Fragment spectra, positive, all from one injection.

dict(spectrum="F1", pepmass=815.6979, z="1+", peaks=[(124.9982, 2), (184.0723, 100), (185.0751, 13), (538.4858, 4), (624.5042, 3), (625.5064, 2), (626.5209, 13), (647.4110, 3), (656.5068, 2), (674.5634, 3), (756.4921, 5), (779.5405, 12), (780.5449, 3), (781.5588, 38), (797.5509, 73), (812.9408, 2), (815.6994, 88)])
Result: SM 42:1;O2, C47H95N2O6P, [M+H]+; sphingomyelin by its class-specific fragments. Elutes at 307 s.

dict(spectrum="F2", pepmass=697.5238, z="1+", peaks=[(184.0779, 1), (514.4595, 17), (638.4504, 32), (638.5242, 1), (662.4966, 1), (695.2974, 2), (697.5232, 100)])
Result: [M+Na]+ of SM 32:1;O2, C37H75N2O6P. Elutes at 309 s.
Peaks: m/z 697.5232 precursor; m/z 638.4504 C34H66NNaO6P+; m/z 514.4595 C32H61NNaO2+

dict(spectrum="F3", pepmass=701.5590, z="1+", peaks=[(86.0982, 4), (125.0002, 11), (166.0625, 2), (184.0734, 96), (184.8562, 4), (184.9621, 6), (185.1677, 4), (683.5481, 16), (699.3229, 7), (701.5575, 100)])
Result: Fragments are those of a sphingomyelin. Mass fits SM 34:2;O2, C39H77N2O6P, as [M+H]+. Elutes at 319 s.
Peaks: m/z 701.5575 precursor; m/z 683.5481 C39H76N2O5P+; m/z 125.0002 C2H6O4P+

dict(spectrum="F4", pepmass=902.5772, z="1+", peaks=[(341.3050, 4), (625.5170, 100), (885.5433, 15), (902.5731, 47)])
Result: Lipid: PI 38:5 (C47H81O13P, [M+NH4]+). Sum composition; the individual chains are not resolved. Elutes at 326 s.
Peaks: m/z 902.5731 precursor; m/z 341.3050 C21H41O3+

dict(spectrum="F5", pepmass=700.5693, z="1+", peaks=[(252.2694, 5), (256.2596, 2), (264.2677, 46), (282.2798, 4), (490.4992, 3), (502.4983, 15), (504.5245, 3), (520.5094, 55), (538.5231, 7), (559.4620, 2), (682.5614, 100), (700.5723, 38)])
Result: Lipid: HexCer 18:1;O2/16:0 (C40H77NO8, [M+H]+). Elutes at 345 s.
Peaks: m/z 700.5723 precursor; m/z 682.5614 C40H76NO7+; m/z 538.5231 C34H68NO3+; m/z 520.5094 C34H66NO2+; m/z 502.4983 C34H64NO+; m/z 264.2677 C18H34N+; m/z 252.2694 C17H34N+

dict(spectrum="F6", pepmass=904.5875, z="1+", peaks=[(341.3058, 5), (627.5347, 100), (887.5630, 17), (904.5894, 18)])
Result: Ion C47H87NO13P+, likely [M+NH4]+ of C47H83O13P; structure open. Likely class: Glycerophospholipids. Elutes at 349 s.
Peaks: m/z 904.5894 precursor; m/z 887.5630 C47H84O13P+; m/z 627.5347 C41H71O4+; m/z 341.3058 C21H41O3+

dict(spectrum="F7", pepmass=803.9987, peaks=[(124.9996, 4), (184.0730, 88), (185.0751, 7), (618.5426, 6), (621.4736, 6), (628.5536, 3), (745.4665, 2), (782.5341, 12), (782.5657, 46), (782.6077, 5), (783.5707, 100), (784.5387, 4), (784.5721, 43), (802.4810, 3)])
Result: Unassigned. Elutes at 367 s.

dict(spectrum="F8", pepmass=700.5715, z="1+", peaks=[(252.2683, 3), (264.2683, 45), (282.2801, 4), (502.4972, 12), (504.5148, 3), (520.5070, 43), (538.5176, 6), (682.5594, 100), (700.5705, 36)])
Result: Level 3: HexCer 18:1;O2/16:0 | C40H77NO8 | [M+H]+. Elutes at 368 s.
Peaks: m/z 700.5705 precursor; m/z 682.5594 C40H76NO7+; m/z 538.5176 C34H68NO3+; m/z 520.5070 C34H66NO2+; m/z 502.4972 C34H64NO+; m/z 282.2801 C18H36NO+; m/z 264.2683 C18H34N+

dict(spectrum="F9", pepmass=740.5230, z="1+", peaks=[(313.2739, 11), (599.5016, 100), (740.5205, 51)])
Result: Composition C41H75NO8P+; not identified further. Likely class: Glycerophospholipids. Elutes at 373 s.
Peaks: m/z 740.5205 precursor; m/z 599.5016 C39H67O4+; m/z 313.2739 C19H37O3+

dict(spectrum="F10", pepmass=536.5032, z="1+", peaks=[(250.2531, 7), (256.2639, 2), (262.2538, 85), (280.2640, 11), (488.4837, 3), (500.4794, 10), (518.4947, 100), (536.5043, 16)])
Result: Ion C34H66NO3+, likely [M+H]+ of C34H65NO3; structure open. Elutes at 375 s.
Peaks: m/z 536.5043 precursor; m/z 518.4947 C34H64NO2+; m/z 280.2640 C18H34NO+; m/z 262.2538 C18H32N+; m/z 250.2531 C17H32N+

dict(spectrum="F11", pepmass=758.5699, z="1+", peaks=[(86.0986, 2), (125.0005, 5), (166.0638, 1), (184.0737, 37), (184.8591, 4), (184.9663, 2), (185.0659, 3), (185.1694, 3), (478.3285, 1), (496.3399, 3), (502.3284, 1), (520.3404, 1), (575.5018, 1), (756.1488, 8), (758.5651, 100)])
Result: PC 34:2, C42H80NO8P, [M+H]+; phosphatidylcholine by its class-specific fragments. Elutes at 376 s.
Peaks: m/z 758.5651 precursor; m/z 502.3284 C26H49NO6P+; m/z 496.3399 C24H51NO7P+; m/z 125.0005 C2H6O4P+

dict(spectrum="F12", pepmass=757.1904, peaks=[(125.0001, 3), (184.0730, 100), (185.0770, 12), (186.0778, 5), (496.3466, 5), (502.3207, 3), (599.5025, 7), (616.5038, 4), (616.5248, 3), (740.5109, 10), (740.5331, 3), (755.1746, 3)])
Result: No confident match or formula. Elutes at 379 s.

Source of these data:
Organism or sample type: Mus musculus
Genotype: db/m
Material: kidney
Enos background: +/+
Health: control
Title: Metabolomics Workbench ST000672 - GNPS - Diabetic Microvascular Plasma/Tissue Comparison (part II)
